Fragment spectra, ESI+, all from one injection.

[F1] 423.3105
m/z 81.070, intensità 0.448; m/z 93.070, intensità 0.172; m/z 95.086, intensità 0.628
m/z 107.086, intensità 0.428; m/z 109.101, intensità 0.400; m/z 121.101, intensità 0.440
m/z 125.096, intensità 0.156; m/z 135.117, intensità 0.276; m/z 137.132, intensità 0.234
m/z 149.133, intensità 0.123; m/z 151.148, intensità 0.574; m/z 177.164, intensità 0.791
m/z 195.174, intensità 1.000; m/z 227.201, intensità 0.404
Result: Ion formula C25H43O5+; adduct and structure open. Estimated probability 0.99. Observed at 642 s.
Assigned peaks: 227.201 = C14H27O2+; 195.174 = C13H23O+; 177.164 = C13H21+; 151.148 = C11H19+; 149.133 = C11H17+; 137.132 = C10H17+; 135.117 = C10H15+; 125.096 = C8H13O+; 121.101 = C9H13+; 109.101 = C8H13+; 107.086 = C8H11+; 95.086 = C7H11+; 93.070 = C7H9+; 81.070 = C6H9+

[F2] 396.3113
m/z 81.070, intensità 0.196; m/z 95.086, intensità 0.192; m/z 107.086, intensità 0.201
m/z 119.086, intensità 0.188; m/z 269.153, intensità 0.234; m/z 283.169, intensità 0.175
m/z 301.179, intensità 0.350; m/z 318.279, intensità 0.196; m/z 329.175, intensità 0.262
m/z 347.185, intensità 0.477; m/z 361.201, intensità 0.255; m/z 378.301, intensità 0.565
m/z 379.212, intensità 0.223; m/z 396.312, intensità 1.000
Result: Ion formula C23H42NO4+; adduct and structure open. Estimated probability 0.97. Observed at 580 s.
Assigned peaks: 396.312 = precursor; 378.301 = C23H40NO3+ (loss of H2O); 318.279 = C21H36NO+ (loss of C2H6O3); 119.086 = C9H11+; 107.086 = C8H11+; 95.086 = C7H11+; 81.070 = C6H9+

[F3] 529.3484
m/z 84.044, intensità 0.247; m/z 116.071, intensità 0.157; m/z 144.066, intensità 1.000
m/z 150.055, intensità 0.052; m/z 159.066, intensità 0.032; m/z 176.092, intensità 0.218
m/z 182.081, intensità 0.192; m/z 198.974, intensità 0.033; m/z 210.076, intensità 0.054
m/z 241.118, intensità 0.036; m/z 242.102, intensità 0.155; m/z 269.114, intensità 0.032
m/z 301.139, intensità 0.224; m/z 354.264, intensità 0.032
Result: Likely formula C27H48N2O8 ([M+H]+, ion C27H49N2O8+). Class: Carboxylic acids and derivatives. Estimated probability 0.97. Observed at 643 s.
Assigned peaks: 301.139 = C13H21N2O6+; 242.102 = C11H16NO5+; 210.076 = C10H12NO4+; 182.081 = C9H12NO3+; 176.092 = C7H14NO4+; 150.055 = C8H8NO2+; 144.066 = C6H10NO3+; 116.071 = C5H10NO2+; 84.044 = C4H6NO+
Possible structures for C27H48N2O8 [M+H]+ (probability): CCCCCCCCCCCCCC(=O)NC(CCC(=O)NC(CCC(=O)OC)C(=O)OC)C(=O)OC (in silico) (0.15); something else (0.85)

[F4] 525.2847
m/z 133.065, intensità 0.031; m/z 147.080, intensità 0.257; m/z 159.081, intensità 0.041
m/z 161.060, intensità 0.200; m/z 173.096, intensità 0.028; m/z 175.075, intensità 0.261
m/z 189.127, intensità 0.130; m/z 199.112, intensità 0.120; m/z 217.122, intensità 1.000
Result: Formula only (level 4): ion C31H41O7+; adduct uncertain. Observed at 661 s.
Assigned peaks: 217.122 = C14H17O2+; 199.112 = C14H15O+; 189.127 = C13H17O+; 175.075 = C11H11O2+; 161.060 = C10H9O2+; 159.081 = C11H11O+; 147.080 = C10H11O+

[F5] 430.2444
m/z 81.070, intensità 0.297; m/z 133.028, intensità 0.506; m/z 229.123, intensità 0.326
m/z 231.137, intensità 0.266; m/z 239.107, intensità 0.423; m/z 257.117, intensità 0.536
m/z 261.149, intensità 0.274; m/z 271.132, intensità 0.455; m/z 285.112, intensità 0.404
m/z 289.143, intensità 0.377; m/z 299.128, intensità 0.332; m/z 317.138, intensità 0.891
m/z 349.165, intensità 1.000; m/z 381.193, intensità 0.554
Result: Ion formula C21H36NO8+; adduct and structure open. Estimated probability 0.98. Observed at 569 s.
Assigned peaks: 349.165 = C19H25O6+ (loss of C2H11NO2); 317.138 = C18H21O5+; 299.128 = C18H19O4+; 231.137 = C15H19O2+; 229.123 = C15H17O2+; 133.028 = C8H5O2+; 81.070 = C6H9+

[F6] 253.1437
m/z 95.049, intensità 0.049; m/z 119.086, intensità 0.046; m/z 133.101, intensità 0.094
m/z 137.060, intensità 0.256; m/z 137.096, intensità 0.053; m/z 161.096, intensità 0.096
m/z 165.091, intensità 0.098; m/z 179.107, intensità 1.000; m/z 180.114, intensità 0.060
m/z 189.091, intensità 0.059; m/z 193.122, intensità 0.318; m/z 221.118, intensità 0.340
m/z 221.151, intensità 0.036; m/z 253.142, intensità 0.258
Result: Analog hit: Methyl jasmonate | CCC=CCC1C(=O)CCC1CC(=O)OC | [M+H-H2O]+ | delta +46.0055 | +CH2O2. That gives C14H21O4+. The link is tentative. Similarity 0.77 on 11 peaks. Observed at 574 s.
Assigned peaks: 253.142 = precursor; 221.118 = C13H17O3+ (loss of CH4O); 193.122 = C12H17O2+ (loss of C2H4O2); 179.107 = C11H15O2+ (loss of C3H6O2); 165.091 = C10H13O2+ (loss of C4H8O2); 137.060 = C8H9O2+; 133.101 = C10H13+; 119.086 = C9H11+

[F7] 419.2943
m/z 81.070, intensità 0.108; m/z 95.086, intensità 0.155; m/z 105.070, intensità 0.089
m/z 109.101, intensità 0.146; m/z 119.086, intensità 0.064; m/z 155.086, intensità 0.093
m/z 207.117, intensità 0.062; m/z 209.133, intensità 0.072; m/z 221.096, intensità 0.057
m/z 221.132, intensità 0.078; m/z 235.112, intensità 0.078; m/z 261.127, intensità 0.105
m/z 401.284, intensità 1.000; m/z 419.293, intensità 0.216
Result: Ion formula C29H39O2+; adduct and structure open. Estimated probability 0.91. Observed at 686 s.
Assigned peaks: 419.293 = precursor; 401.284 = C29H37O+ (loss of H2O); 261.127 = C19H17O+; 235.112 = C17H15O+; 221.132 = C17H17+; 221.096 = C16H13O+; 209.133 = C16H17+; 207.117 = C16H15+; 155.086 = C12H11+; 119.086 = C9H11+; 109.101 = C8H13+; 105.070 = C8H9+; 95.086 = C7H11+; 81.070 = C6H9+

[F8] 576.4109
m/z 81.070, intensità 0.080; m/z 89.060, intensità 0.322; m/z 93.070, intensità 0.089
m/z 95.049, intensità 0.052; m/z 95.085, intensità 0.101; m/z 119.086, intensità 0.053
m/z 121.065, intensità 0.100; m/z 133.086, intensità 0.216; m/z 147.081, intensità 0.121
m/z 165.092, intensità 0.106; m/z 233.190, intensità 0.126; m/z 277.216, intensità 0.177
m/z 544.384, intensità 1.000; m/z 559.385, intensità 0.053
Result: Ion formula C30H58NO9+; adduct and structure open. Estimated probability 0.97. Observed at 624 s.
Assigned peaks: 559.385 = C30H55O9+ (loss of NH3); 544.384 = C29H54NO8+ (loss of CH4O); 277.216 = C18H29O2+; 233.190 = C16H25O+; 165.092 = C10H13O2+; 147.081 = C10H11O+; 133.086 = C6H13O3+; 121.065 = C8H9O+; 119.086 = C9H11+; 95.085 = C7H11+; 95.049 = C6H7O+; 93.070 = C7H9+; 89.060 = C4H9O2+; 81.070 = C6H9+

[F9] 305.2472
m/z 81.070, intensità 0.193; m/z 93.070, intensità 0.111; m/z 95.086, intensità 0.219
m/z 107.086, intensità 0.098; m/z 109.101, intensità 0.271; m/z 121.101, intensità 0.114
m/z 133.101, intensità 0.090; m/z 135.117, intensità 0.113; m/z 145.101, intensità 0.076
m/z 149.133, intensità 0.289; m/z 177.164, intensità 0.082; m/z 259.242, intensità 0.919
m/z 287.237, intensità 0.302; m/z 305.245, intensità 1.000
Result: C20H32O2, [M+H]+: copalic acid or an isomer (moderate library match). C=C1CCC2C(C)(C)CCCC2(C)C1CCC(C)=CC(=O)O. Belongs to Lipids and lipid-like molecules > Prenol lipids. Observed at 665 s.
Assigned peaks: 305.245 = precursor; 287.237 = C20H31O+ (loss of H2O); 259.242 = C19H31+ (loss of CH2O2); 177.164 = C13H21+; 149.133 = C11H17+; 145.101 = C11H13+; 135.117 = C10H15+; 133.101 = C10H13+; 121.101 = C9H13+; 109.101 = C8H13+; 107.086 = C8H11+; 95.086 = C7H11+; 93.070 = C7H9+; 81.070 = C6H9+

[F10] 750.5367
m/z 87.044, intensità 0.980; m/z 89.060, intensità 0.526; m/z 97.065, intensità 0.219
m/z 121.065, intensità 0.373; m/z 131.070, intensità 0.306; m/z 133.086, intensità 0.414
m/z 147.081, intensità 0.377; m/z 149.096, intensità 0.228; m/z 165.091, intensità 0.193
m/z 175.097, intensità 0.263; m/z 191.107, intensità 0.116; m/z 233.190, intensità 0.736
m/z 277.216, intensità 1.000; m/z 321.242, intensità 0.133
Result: Likely formula C39H72O12 ([M+NH4]+, ion C39H76NO12+). Estimated probability 0.96. Observed at 646 s.
Assigned peaks: 321.242 = C20H33O3+; 277.216 = C18H29O2+; 233.190 = C16H25O+; 191.107 = C12H15O2+; 175.097 = C8H15O4+; 165.091 = C10H13O2+; 149.096 = C10H13O+; 147.081 = C10H11O+; 133.086 = C6H13O3+; 131.070 = C6H11O3+; 121.065 = C8H9O+; 97.065 = C6H9O+; 89.060 = C4H9O2+; 87.044 = C4H7O2+

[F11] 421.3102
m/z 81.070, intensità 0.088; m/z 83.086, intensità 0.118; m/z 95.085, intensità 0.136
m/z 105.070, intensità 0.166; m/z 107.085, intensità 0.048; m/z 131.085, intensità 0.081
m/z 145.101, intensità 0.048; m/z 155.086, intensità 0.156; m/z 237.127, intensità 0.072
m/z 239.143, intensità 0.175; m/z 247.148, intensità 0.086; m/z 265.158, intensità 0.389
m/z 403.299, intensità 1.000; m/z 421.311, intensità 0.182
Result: Ion formula C29H41O2+; adduct and structure open. Estimated probability 0.99. Observed at 693 s.
Assigned peaks: 421.311 = precursor; 403.299 = C29H39O+ (loss of H2O); 265.158 = C19H21O+; 247.148 = C19H19+; 239.143 = C17H19O+; 237.127 = C17H17O+; 155.086 = C12H11+; 145.101 = C11H13+; 131.085 = C10H11+; 107.085 = C8H11+; 105.070 = C8H9+; 95.085 = C7H11+; 83.086 = C6H11+; 81.070 = C6H9+

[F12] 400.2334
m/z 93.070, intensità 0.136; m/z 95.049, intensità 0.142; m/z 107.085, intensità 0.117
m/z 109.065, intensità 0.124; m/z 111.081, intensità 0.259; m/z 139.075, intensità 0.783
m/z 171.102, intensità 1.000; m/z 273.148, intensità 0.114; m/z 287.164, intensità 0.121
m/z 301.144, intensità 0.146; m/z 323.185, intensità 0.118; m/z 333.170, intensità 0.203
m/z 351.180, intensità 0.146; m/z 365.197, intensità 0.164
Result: Likely formula C20H30O7 ([M+NH4]+, ion C20H34NO7+). Estimated probability 0.97. Observed at 542 s.
Assigned peaks: 365.197 = C20H29O6+ (loss of H2O + NH3); 351.180 = C19H27O6+ (loss of CH7NO); 333.170 = C19H25O5+ (loss of CH9NO2); 323.185 = C18H27O5+ (loss of C2H7NO2); 301.144 = C18H21O4+ (loss of C2H13NO3); 287.164 = C18H23O3+; 273.148 = C17H21O3+; 171.102 = C9H15O3+; 139.075 = C8H11O2+; 111.081 = C7H11O+; 109.065 = C7H9O+; 107.085 = C8H11+; 95.049 = C6H7O+; 93.070 = C7H9+

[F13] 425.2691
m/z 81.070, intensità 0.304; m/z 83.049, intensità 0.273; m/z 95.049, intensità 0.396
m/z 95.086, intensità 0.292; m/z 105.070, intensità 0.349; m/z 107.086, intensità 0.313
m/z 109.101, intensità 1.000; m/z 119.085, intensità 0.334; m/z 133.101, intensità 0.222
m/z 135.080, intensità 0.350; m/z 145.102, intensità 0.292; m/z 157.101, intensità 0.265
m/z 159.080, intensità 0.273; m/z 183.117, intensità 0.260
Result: Likely formula C27H36O4 ([M+H]+, ion C27H37O4+). Class: Prenol lipids. Estimated probability 0.88. Observed at 611 s.
Assigned peaks: 183.117 = C14H15+; 159.080 = C11H11O+; 157.101 = C12H13+; 145.102 = C11H13+; 135.080 = C9H11O+; 133.101 = C10H13+; 119.085 = C9H11+; 109.101 = C8H13+; 107.086 = C8H11+; 105.070 = C8H9+; 95.086 = C7H11+; 95.049 = C6H7O+; 83.049 = C5H7O+; 81.070 = C6H9+
Possible structures for C27H36O4 [M+H]+ (probability): Apo-10a(2)-fucoxanthinal, CC(C=CC=O)=CC=CC=C(C)C=CC=C(C)C(=O)CC12OC1(C)CC(O)CC2(C)C (0.40); CC(C=CC=O)=CC=CC=C(C)C=CC=C(C)C(=O)CC(=O)C1(C)CC(O)CC1(C)C (in silico) (0.05); something else (0.55)

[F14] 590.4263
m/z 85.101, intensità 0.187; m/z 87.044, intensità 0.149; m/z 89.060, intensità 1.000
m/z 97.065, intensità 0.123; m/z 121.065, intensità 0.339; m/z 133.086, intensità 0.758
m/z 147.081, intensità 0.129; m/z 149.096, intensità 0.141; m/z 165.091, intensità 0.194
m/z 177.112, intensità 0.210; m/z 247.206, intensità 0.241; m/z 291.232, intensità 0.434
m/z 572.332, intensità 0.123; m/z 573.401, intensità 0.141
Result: Ion formula C31H60NO9+; adduct and structure open. Class: Phenol ethers. Estimated probability 1.00. Observed at 641 s.
Assigned peaks: 573.401 = C31H57O9+ (loss of NH3); 291.232 = C19H31O2+; 247.206 = C17H27O+; 165.091 = C10H13O2+; 149.096 = C10H13O+; 147.081 = C10H11O+; 121.065 = C8H9O+; 97.065 = C6H9O+; 87.044 = C4H7O2+; 85.101 = C6H13+

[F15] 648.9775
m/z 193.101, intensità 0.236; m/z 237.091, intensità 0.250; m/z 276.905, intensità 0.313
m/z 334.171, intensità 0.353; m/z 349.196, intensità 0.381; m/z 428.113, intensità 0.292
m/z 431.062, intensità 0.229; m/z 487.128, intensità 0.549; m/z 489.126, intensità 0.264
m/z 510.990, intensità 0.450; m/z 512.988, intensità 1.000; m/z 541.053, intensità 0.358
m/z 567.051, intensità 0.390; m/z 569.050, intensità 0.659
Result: Unknown. Observed at 694 s.

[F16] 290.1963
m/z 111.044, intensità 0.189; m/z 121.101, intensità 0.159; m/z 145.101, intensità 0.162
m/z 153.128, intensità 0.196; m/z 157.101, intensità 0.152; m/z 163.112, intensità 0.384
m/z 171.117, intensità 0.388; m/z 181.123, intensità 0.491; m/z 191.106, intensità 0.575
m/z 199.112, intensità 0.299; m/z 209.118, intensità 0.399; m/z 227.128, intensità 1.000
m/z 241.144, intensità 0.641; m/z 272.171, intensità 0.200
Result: Likely formula C14H24O5 ([M+NH4]+, ion C14H28NO5+). Estimated probability 0.95. Observed at 551 s.
Assigned peaks: 241.144 = C13H21O4+ (loss of CH7NO); 227.128 = C12H19O4+ (loss of C2H9NO); 209.118 = C12H17O3+ (loss of C2H11NO2); 191.106 = C12H15O2+ (loss of C2H13NO3); 181.123 = C11H17O2+; 171.117 = C13H15+; 163.112 = C11H15O+; 157.101 = C12H13+; 153.128 = C10H17O+; 145.101 = C11H13+; 121.101 = C9H13+; 111.044 = C6H7O2+

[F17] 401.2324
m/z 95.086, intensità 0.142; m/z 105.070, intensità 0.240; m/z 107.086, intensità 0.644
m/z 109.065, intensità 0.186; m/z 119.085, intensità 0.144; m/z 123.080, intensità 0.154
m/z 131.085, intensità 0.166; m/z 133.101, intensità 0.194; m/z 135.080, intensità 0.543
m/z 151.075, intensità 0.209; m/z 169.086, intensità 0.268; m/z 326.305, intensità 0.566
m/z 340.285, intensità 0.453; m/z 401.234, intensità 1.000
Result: Ion formula C24H33O5+; adduct and structure open. Estimated probability 1.00. Observed at 600 s.
Assigned peaks: 401.234 = precursor; 169.086 = C9H13O3+; 151.075 = C9H11O2+; 135.080 = C9H11O+; 133.101 = C10H13+; 131.085 = C10H11+; 123.080 = C8H11O+; 119.085 = C9H11+; 109.065 = C7H9O+; 107.086 = C8H11+; 105.070 = C8H9+; 95.086 = C7H11+

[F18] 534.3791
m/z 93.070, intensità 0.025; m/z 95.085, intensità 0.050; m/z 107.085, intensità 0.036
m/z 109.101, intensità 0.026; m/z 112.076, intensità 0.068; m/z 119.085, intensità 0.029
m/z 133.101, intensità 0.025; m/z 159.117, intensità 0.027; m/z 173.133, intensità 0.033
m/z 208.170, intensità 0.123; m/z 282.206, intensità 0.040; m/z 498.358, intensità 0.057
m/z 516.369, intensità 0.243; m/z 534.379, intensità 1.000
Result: Ion formula C31H52NO6+; adduct and structure open. Estimated probability 0.97. Observed at 630 s.
Assigned peaks: 534.379 = precursor; 516.369 = C31H50NO5+ (loss of H2O); 498.358 = C31H48NO4+ (loss of 2 H2O); 282.206 = C16H28NO3+; 208.170 = C13H22NO+; 173.133 = C13H17+; 159.117 = C12H15+; 133.101 = C10H13+; 119.085 = C9H11+; 112.076 = C6H10NO+; 109.101 = C8H13+; 107.085 = C8H11+; 95.085 = C7H11+; 93.070 = C7H9+

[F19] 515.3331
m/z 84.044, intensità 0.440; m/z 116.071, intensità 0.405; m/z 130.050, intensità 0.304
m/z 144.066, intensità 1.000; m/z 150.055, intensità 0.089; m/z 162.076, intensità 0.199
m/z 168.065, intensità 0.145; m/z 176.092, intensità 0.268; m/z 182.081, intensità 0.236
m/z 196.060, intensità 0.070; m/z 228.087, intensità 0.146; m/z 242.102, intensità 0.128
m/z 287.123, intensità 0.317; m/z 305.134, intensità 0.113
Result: Likely formula C26H46N2O8 ([M+H]+, ion C26H47N2O8+). Class: Carboxylic acids and derivatives. Estimated probability 0.94. Observed at 625 s.
Assigned peaks: 305.134 = C12H21N2O7+; 287.123 = C12H19N2O6+; 242.102 = C11H16NO5+; 228.087 = C10H14NO5+; 196.060 = C9H10NO4+; 182.081 = C9H12NO3+; 176.092 = C7H14NO4+; 168.065 = C8H10NO3+; 162.076 = C6H12NO4+; 150.055 = C8H8NO2+; 144.066 = C6H10NO3+; 130.050 = C5H8NO3+; 116.071 = C5H10NO2+; 84.044 = C4H6NO+

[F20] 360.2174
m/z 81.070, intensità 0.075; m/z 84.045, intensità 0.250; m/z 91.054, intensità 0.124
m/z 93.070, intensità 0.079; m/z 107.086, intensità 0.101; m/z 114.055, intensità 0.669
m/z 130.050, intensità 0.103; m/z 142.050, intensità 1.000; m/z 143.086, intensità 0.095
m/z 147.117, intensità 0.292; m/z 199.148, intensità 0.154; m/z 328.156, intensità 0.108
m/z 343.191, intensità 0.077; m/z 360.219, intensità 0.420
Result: Ion formula C21H30NO4+; adduct and structure open. Estimated probability 0.95. Observed at 586 s.
Assigned peaks: 360.219 = precursor; 343.191 = C21H27O4+ (loss of NH3); 199.148 = C15H19+; 147.117 = C11H15+; 143.086 = C11H11+; 142.050 = C6H8NO3+; 130.050 = C5H8NO3+; 114.055 = C5H8NO2+; 107.086 = C8H11+; 93.070 = C7H9+; 91.054 = C7H7+; 84.045 = C4H6NO+; 81.070 = C6H9+

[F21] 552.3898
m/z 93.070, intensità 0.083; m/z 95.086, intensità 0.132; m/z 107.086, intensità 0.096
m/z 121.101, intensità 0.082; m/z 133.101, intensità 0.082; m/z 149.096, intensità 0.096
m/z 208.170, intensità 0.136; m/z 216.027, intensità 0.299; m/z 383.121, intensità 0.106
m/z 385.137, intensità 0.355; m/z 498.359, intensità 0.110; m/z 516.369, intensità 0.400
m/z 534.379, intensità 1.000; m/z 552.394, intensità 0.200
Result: Ion formula C31H54NO7+; adduct and structure open. Estimated probability 1.00. Observed at 580 s.
Assigned peaks: 552.394 = precursor; 534.379 = C31H52NO6+ (loss of H2O); 516.369 = C31H50NO5+ (loss of 2 H2O); 498.359 = C31H48NO4+ (loss of 3 H2O); 216.027 = C8H8O7+•; 208.170 = C13H22NO+; 149.096 = C10H13O+; 133.101 = C10H13+; 121.101 = C9H13+; 107.086 = C8H11+; 95.086 = C7H11+; 93.070 = C7H9+

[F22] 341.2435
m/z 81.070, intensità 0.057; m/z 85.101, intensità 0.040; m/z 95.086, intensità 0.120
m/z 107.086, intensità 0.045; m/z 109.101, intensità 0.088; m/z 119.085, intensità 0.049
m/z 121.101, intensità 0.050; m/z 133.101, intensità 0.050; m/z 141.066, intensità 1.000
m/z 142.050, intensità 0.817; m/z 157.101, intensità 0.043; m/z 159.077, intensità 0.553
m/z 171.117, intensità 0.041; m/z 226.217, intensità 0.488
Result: Likely formula C18H32N2O4 ([M+H]+, ion C18H33N2O4+). Estimated probability 0.96. Observed at 595 s.
Assigned peaks: 226.217 = C14H28NO+; 171.117 = C13H15+; 159.077 = C6H11N2O3+; 157.101 = C12H13+; 142.050 = C6H8NO3+; 141.066 = C6H9N2O2+; 133.101 = C10H13+; 121.101 = C9H13+; 119.085 = C9H11+; 109.101 = C8H13+; 107.086 = C8H11+; 95.086 = C7H11+; 85.101 = C6H13+; 81.070 = C6H9+

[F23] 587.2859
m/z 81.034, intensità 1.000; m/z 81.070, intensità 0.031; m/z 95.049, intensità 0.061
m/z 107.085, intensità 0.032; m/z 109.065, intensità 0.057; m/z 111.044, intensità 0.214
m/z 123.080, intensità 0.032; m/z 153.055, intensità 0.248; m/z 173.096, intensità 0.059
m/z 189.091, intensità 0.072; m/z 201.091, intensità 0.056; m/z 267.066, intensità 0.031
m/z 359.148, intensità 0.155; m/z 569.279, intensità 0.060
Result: Ion formula C32H43O10+; adduct and structure open. Estimated probability 0.99. Observed at 574 s.
Assigned peaks: 359.148 = C20H23O6+; 201.091 = C13H13O2+; 189.091 = C12H13O2+; 173.096 = C12H13O+; 153.055 = C8H9O3+; 111.044 = C6H7O2+; 109.065 = C7H9O+; 95.049 = C6H7O+; 81.034 = C5H5O+

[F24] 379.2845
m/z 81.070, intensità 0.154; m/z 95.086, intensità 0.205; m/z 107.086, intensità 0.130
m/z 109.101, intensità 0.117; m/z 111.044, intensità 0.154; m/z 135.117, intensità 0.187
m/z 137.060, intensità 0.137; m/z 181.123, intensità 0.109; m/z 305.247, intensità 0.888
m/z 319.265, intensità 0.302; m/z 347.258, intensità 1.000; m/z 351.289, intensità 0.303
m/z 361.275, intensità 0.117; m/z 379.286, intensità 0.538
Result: Ion formula C23H39O4+; adduct and structure open. Estimated probability 0.99. Observed at 689 s.
Assigned peaks: 379.286 = precursor; 361.275 = C23H37O3+ (loss of H2O); 351.289 = C22H39O3+ (loss of CO); 347.258 = C22H35O3+ (loss of CH4O); 319.265 = C21H35O2+ (loss of C2H4O2); 305.247 = C20H33O2+ (loss of C3H6O2); 181.123 = C11H17O2+; 137.060 = C8H9O2+; 135.117 = C10H15+; 111.044 = C6H7O2+; 109.101 = C8H13+; 107.086 = C8H11+; 95.086 = C7H11+; 81.070 = C6H9+

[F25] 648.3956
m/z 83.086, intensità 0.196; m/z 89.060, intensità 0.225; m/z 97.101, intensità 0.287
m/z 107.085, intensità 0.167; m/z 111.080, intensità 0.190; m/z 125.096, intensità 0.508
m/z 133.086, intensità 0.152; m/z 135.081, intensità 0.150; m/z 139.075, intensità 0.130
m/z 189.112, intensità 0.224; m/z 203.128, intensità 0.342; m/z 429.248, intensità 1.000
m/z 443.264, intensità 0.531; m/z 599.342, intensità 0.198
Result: Likely formula C32H54O12 ([M+NH4]+, ion C32H58NO12+). Estimated probability 0.99. Observed at 647 s.
Assigned peaks: 599.342 = C31H51O11+ (loss of CH7NO); 443.264 = C23H39O8+; 429.248 = C22H37O8+; 203.128 = C10H19O4+; 189.112 = C9H17O4+; 139.075 = C8H11O2+; 135.081 = C9H11O+; 133.086 = C6H13O3+; 125.096 = C8H13O+; 111.080 = C7H11O+; 107.085 = C8H11+; 97.101 = C7H13+; 89.060 = C4H9O2+; 83.086 = C6H11+

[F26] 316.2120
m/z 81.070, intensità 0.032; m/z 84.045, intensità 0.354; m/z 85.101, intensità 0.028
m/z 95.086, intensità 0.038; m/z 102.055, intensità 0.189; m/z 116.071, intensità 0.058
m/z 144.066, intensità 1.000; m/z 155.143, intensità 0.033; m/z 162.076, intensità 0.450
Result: Likely formula C16H29NO5 ([M+H]+, ion C16H30NO5+). Estimated probability 0.94. Observed at 564 s.
Assigned peaks: 162.076 = C6H12NO4+; 144.066 = C6H10NO3+; 116.071 = C5H10NO2+; 102.055 = C4H8NO2+; 84.045 = C4H6NO+
Possible structures for C16H29NO5 [M+H]+ (probability): aminoadipic-acid-C10:0, CCCCCCCCCC(=O)NC(CCCC(=O)O)C(=O)O (in silico) (0.13); something else (0.87)

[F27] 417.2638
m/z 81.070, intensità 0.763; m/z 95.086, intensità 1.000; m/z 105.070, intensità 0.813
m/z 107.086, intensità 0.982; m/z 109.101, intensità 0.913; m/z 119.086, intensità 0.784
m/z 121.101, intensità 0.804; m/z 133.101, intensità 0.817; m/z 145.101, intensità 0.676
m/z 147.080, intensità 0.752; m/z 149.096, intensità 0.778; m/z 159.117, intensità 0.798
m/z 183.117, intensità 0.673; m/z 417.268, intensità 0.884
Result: Ion formula C25H37O5+; adduct and structure open. Estimated probability 1.00. Observed at 607 s.
Assigned peaks: 417.268 = precursor; 183.117 = C14H15+; 159.117 = C12H15+; 149.096 = C10H13O+; 147.080 = C10H11O+; 145.101 = C11H13+; 133.101 = C10H13+; 121.101 = C9H13+; 119.086 = C9H11+; 109.101 = C8H13+; 107.086 = C8H11+; 105.070 = C8H9+; 95.086 = C7H11+; 81.070 = C6H9+

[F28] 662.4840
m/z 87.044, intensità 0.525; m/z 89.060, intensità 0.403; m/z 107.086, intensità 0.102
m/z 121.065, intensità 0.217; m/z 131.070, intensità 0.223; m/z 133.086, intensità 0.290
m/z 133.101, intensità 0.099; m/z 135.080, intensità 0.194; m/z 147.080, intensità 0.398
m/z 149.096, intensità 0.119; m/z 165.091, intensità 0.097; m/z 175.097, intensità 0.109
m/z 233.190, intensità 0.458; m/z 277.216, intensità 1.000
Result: Likely formula C35H64O10 ([M+NH4]+, ion C35H68NO10+). Estimated probability 0.93. Observed at 650 s.
Assigned peaks: 277.216 = C18H29O2+; 233.190 = C16H25O+; 175.097 = C8H15O4+; 165.091 = C10H13O2+; 149.096 = C10H13O+; 147.080 = C10H11O+; 135.080 = C9H11O+; 133.101 = C10H13+; 131.070 = C6H11O3+; 121.065 = C8H9O+; 107.086 = C8H11+; 87.044 = C4H7O2+

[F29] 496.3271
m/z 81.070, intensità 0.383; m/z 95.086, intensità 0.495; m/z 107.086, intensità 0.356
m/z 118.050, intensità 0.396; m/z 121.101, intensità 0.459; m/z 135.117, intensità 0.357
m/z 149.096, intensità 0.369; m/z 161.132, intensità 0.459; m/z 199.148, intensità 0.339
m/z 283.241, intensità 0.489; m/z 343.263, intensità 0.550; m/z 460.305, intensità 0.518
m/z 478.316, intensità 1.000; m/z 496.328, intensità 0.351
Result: Ion formula C27H46NO7+; adduct and structure open. Estimated probability 0.98. Observed at 650 s.
Assigned peaks: 496.328 = precursor; 478.316 = C27H44NO6+ (loss of H2O); 460.305 = C27H42NO5+ (loss of 2 H2O); 343.263 = C23H35O2+; 283.241 = C21H31+; 199.148 = C15H19+; 161.132 = C12H17+; 149.096 = C10H13O+; 135.117 = C10H15+; 121.101 = C9H13+; 118.050 = C4H8NO3+; 107.086 = C8H11+; 95.086 = C7H11+; 81.070 = C6H9+

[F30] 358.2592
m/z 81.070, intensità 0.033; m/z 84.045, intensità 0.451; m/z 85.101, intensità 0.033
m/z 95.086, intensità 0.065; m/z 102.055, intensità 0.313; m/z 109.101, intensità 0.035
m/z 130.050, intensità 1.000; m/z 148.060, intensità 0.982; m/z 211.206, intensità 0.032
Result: [M+H]+ of C19H35NO5; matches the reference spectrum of CCCCCCCCCCCCCC(=O)NC(CCC(=O)O)C(=O)O. Chain, branch and double-bond positions are not determined. Observed at 614 s.
Assigned peaks: 211.206 = C14H27O+; 148.060 = C5H10NO4+; 130.050 = C5H8NO3+; 109.101 = C8H13+; 102.055 = C4H8NO2+; 95.086 = C7H11+; 85.101 = C6H13+; 84.045 = C4H6NO+; 81.070 = C6H9+

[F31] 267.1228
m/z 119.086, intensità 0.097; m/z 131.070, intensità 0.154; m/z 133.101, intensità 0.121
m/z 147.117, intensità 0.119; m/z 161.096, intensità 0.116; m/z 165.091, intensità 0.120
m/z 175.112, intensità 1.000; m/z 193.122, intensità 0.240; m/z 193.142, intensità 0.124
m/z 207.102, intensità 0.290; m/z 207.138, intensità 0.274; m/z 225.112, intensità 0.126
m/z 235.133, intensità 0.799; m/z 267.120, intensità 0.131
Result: Ion formula C14H19O5+; adduct and structure open. Estimated probability 0.99. Observed at 589 s.
Assigned peaks: 267.120 = precursor; 225.112 = C12H17O4+ (loss of C2H2O); 207.102 = C12H15O3+ (loss of C2H4O2); 193.122 = C12H17O2+ (loss of C2H2O3); 175.112 = C12H15O+ (loss of C2H4O4); 165.091 = C10H13O2+; 161.096 = C11H13O+; 147.117 = C11H15+; 133.101 = C10H13+; 131.070 = C6H11O3+; 119.086 = C9H11+

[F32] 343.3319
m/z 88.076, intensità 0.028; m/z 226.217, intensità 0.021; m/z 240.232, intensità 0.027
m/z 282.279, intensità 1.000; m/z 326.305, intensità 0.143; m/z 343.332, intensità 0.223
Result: Likely formula C20H42N2O2 ([M+H]+, ion C20H43N2O2+). Estimated probability 0.99. Observed at 601 s.
Assigned peaks: 343.332 = precursor; 326.305 = C20H40NO2+ (loss of NH3); 282.279 = C18H36NO+ (loss of C2H7NO)
Possible structures for C20H42N2O2 [M+H]+ (probability): N-[2-(2-hydroxyethylamino)ethyl]hexadecanamide, CCCCCCCCCCCCCCCC(=O)NCCNCCO (0.16); CCCCCCCCCCCCCCCC(=O)N(CCN)CCO (in silico) (0.06); something else (0.78)

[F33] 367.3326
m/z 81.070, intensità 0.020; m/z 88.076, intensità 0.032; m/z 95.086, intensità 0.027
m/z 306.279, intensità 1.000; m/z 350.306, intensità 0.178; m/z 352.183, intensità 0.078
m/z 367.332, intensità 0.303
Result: Likely formula C22H42N2O2 ([M+H]+, ion C22H43N2O2+). Class: Carboximidic acids and derivatives. Estimated probability 0.96. Observed at 591 s.
Assigned peaks: 367.332 = precursor; 350.306 = C22H40NO2+ (loss of NH3); 306.279 = C20H36NO+ (loss of C2H7NO)
Possible structures for C22H42N2O2 [M+H]+ (probability): N-[2-(2-hydroxyethylamino)ethyl]octadeca-9,12-dienamide, CCCCCC=CCC=CCCCCCCCC(=O)NCCNCCO (0.50); something else (0.50)

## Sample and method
Source given for the study: environmental samples
Mass spectrometer: Q Exactive
Study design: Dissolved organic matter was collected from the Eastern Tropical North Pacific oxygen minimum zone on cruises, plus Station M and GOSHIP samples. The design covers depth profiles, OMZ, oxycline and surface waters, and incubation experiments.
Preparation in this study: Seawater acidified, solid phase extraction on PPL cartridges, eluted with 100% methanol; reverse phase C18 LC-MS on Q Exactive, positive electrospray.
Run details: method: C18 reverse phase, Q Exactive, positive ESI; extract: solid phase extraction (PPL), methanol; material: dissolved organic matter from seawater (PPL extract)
Study: Lab ETNP 2017 and 2018
Keywords: DOM, marine metabolomes
